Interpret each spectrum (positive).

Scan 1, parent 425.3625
43.0544 7
57.0700 57 "C4H9+"
71.0855 100 "C5H11+"
81.0699 14 "C6H9+"
85.1011 56 "C6H13+"
109.0644 14 "C7H9O+"
127.0752 21 "C7H11O2+"
127.1479 4 "C9H19+"
155.0699 84 "C8H11O3+"
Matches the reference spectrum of DINCH. Formula C26H48O4, ion [M+H]+, structure CC(C)CCCCCCOC(=O)C1CCCCC1C(=O)OCCCCCCC(C)C. Observed at 47.5 min.

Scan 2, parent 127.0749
41.0390 15 "C3H5+ loss of C4H6O2"
43.0183 10 "C2H3O+ loss of C5H8O"
43.0553 33 "C3H7+ loss of C4H4O2"
67.0562 16
70.0630 9
79.0549 14 "C6H7+ loss of CH4O2"
81.0708 100 "C6H9+ loss of CH2O2"
127.0754 14 "C7H11O2+ precursor"
Ion formula C7H11O2+; adduct and structure open. Estimated probability 1.00. Observed at 47.5 min.

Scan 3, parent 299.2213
57.0339 9 "C3H5O+"
57.0710 100 "C4H9+"
71.0859 9 "C5H11+"
81.0680 4
85.1008 17 "C6H13+"
109.0354 19
109.0636 20
127.0751 41 "C7H11O2+"
155.0703 38 "C8H11O3+"
155.0958 7
157.1039 4
221.0861 4
238.1916 10
Likely formula C17H30O4 ([M+H]+, ion C17H31O4+). Estimated probability 0.93. Observed at 47.5 min.
Structure candidates for C17H30O4 [M+H]+, most likely first: 7% 2-(7-methyloctoxycarbonyl)cyclohexane-1-carboxylic acid, CC(C)CCCCCCOC(=O)C1CCCCC1C(=O)O (in silico) | 5% Mono-isononyl-cyclohexane-1,2-dicarboxylate, CCCCC(C)CCCOC(=O)C1CCCCC1C(=O)O | 88% none of these

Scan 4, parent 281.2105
41.0387 5 "C3H5+"
43.0544 75 "C3H7+"
57.0699 100 "C4H9+"
71.0851 76 "C5H11+"
81.0694 90 "C6H9+"
81.1024 4
85.1012 18 "C6H13+"
109.0639 30 "C7H9O+"
127.0734 6
155.0686 4
Ion formula C17H29O3+; adduct and structure open. Estimated probability 0.99. Observed at 47.6 min.

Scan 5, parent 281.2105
43.0544 54 "C3H7+"
57.0701 64 "C4H9+"
71.0852 100 "C5H11+"
81.0697 79 "C6H9+"
85.1006 28 "C6H13+"
109.0646 20 "C7H9O+"
127.0734 16
155.0687 9
Ion formula C17H29O3+; adduct and structure open. Estimated probability 0.99. Observed at 47.6 min.

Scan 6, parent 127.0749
41.0384 8 "C3H5+ loss of C4H6O2"
43.0177 20 "C2H3O+ loss of C5H8O"
43.0290 6
43.0542 11 "C3H7+ loss of C4H4O2"
55.0532 9 "C4H7+ loss of C3H4O2"
57.0693 9 "C4H9+ loss of C3H2O2"
57.9349 5
65.0391 6 "C5H5+ loss of C2H6O2"
67.0533 5 "C5H7+ loss of C2H4O2"
69.0457 7
71.0489 10 "C4H7O+ loss of C3H4O"
79.0546 36 "C6H7+ loss of CH4O2"
81.0701 100 "C6H9+ loss of CH2O2"
110.0554 3
Ion formula C7H11O2+; adduct and structure open. Estimated probability 1.00. Possibly an in-source product of scan 3. Observed at 47.6 min.

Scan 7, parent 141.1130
42.0341 100 "C2H4N+ loss of C4H9N3"
42.0629 3
44.0500 43 "C2H6N+ loss of C4H7N3"
58.0651 14 "C3H8N+ loss of C3H5N3"
69.0463 5
71.0604 20 "C3H7N2+ loss of C3H6N2"
85.0761 49 "C4H9N2+ loss of C2H4N2"
98.0706 14 "C4H8N3+ loss of C2H5N"
112.0866 41 "C5H10N3+ loss of CH3N"
141.1140 10 "C6H13N4+ precursor"
[M+H]+, C6H12N4, C1N2CN3CN1CN(C2)C3, Methenamine [level 2]. Observed at 47.7 min.

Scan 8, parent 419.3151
43.0539 14 "C3H7+"
57.0690 16 "C4H9+"
71.0859 100 "C5H11+"
85.1008 24 "C6H13+"
149.0216 34
374.3085 4
419.3141 15 "C26H43O4+ precursor"
Bis(3,5,5-trimethylhexyl) phthalate, C26H42O4, [M+H]+, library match (level 2). SMILES CC(CCOC(=O)c1ccccc1C(=O)OCCC(C)CC(C)(C)C)CC(C)(C)C Stereochemistry is not determined. Observed at 47.8 min.

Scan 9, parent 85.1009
40.9710 6
41.0390 100 "C3H5+ loss of C3H8"
42.0321 12
43.0293 22
43.0445 4
43.0543 25 "C3H7+ loss of C3H6"
Ion formula C6H13+; adduct and structure open. Estimated probability 0.92. Observed at 47.8 min.
Structure candidates for C6H12 [M+H]+, most likely first: 15% 4-Methyl-1-pentene, C=CCC(C)C | 85% none of these

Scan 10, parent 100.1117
43.0178 19
44.0498 100 "C2H6N+ loss of C4H8"
55.0539 39 "C4H7+ loss of C2H7N"
59.0606 10
72.0806 11 "C4H10N+ loss of C2H4"
72.9063 7
100.1090 19
Likely formula C6H13N ([M+H]+, ion C6H14N+). Estimated probability 0.95. Observed at 47.8 min.
Structure candidates for C6H13N [M+H]+, most likely first: 6% CC1CCCCN1 | 4% Hexamethyleneimine, C1CCCNCC1 | 3% 4-Methylpiperidine, CC1CCNCC1 | 87% none of these

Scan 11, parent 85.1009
41.0390 100 "C3H5+ loss of C3H8"
42.0339 42
43.0543 47 "C3H7+ loss of C3H6"
56.9408 23
67.9330 27
68.0343 27
Ion formula C6H13+; adduct and structure open. Estimated probability 0.98. Observed at 47.8 min.

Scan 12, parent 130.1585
41.0393 100 "C3H5+ loss of C5H15N"
45.0467 40
57.0701 64 "C4H9+ loss of C4H11N"
72.0800 9 "C4H10N+ loss of C4H10"
74.0604 29
130.1599 19 "C8H20N+ precursor"
Ion formula C8H20N+; adduct and structure open. Class: Organonitrogen compounds. Estimated probability 1.00. Observed at 48.0 min.

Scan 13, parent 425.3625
43.0549 5
57.0705 60 "C4H9+"
71.0860 100 "C5H11+"
81.0703 12 "C6H9+"
85.1016 51 "C6H13+"
109.0649 17 "C7H9O+"
127.0757 19 "C7H11O2+"
127.1477 3 "C9H19+"
155.0705 89 "C8H11O3+"
[M+H]+, C26H48O4, CC(C)CCCCCCOC(=O)C1CCCCC1C(=O)OCCCCCCC(C)C, DINCH [level 2]. Observed at 48.0 min.

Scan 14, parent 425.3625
43.0548 7
57.0705 54 "C4H9+"
71.0860 100 "C5H11+"
81.0702 14 "C6H9+"
85.1015 49 "C6H13+"
109.0647 15 "C7H9O+"
127.0753 18 "C7H11O2+"
127.1479 4 "C9H19+"
155.0706 90 "C8H11O3+"
C26H48O4, seen as [M+H]+. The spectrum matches DINCH, CC(C)CCCCCCOC(=O)C1CCCCC1C(=O)OCCCCCCC(C)C (MSI level 2). Observed at 48.0 min.

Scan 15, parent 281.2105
43.0551 72 "C3H7+"
57.0710 99 "C4H9+"
67.0565 4
71.0860 100 "C5H11+"
81.0707 89 "C6H9+"
85.1024 36
109.0652 29 "C7H9O+"
127.0743 17 "C7H11O2+"
155.0697 11 "C8H11O3+"
169.0843 6
240.1221 5
Ion formula C17H29O3+; adduct and structure open. Estimated probability 0.99. Observed at 48.1 min.

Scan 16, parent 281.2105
41.0386 3
43.0550 96 "C3H7+"
57.0710 100 "C4H9+"
71.0863 88 "C5H11+"
81.0706 68 "C6H9+"
85.1018 38 "C6H13+"
109.0653 28 "C7H9O+"
127.0757 12 "C7H11O2+"
155.0714 19 "C8H11O3+"
190.1209 5
Ion formula C17H29O3+; adduct and structure open. Estimated probability 0.99. Observed at 48.1 min.

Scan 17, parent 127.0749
41.0382 8 "C3H5+ loss of C4H6O2"
43.0174 6 "C2H3O+ loss of C5H8O"
43.0540 21 "C3H7+ loss of C4H4O2"
53.0376 5 "C4H5+ loss of C3H6O2"
57.9337 4
66.9473 4
79.0534 36 "C6H7+ loss of CH4O2"
81.0702 100 "C6H9+ loss of CH2O2"
85.0483 3
98.9714 6
Ion formula C7H11O2+; adduct and structure open. Estimated probability 1.00. Observed at 48.2 min.

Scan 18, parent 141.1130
42.0333 100 "C2H4N+ loss of C4H9N3"
44.0487 15 "C2H6N+ loss of C4H7N3"
56.0494 5
58.0634 26
67.9331 9
69.0440 7 "C3H5N2+ loss of C3H8N2"
71.0594 50 "C3H7N2+ loss of C3H6N2"
85.0751 50 "C4H9N2+ loss of C2H4N2"
85.1048 3
112.0853 56
141.1091 4
Level 2: Methenamine | C6H12N4 | [M+H]+ | N12CN3CN(C1)CN(C3)C2. Observed at 48.2 min.

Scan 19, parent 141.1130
42.0342 100 "C2H4N+ loss of C4H9N3"
44.0497 17 "C2H6N+ loss of C4H7N3"
58.0642 30 "C3H8N+ loss of C3H5N3"
71.0600 28 "C3H7N2+ loss of C3H6N2"
83.0592 4
85.0750 72 "C4H9N2+ loss of C2H4N2"
98.0699 6
112.0857 36
141.1142 4 "C6H13N4+ precursor"
[M+H]+, C6H12N4, C1N2CN3CN1CN(C2)C3, Methenamine [level 2]. Observed at 48.2 min.

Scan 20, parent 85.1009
40.9699 16
41.0389 100 "C3H5+ loss of C3H8"
44.0550 8
54.0324 26
Ion formula C6H13+; adduct and structure open. Estimated probability 1.00. Observed at 48.4 min.

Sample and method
Organism: Homo sapiens
Acquired on: 6545 Q-TOF LC/MS
This injection: a blank or control run
Title: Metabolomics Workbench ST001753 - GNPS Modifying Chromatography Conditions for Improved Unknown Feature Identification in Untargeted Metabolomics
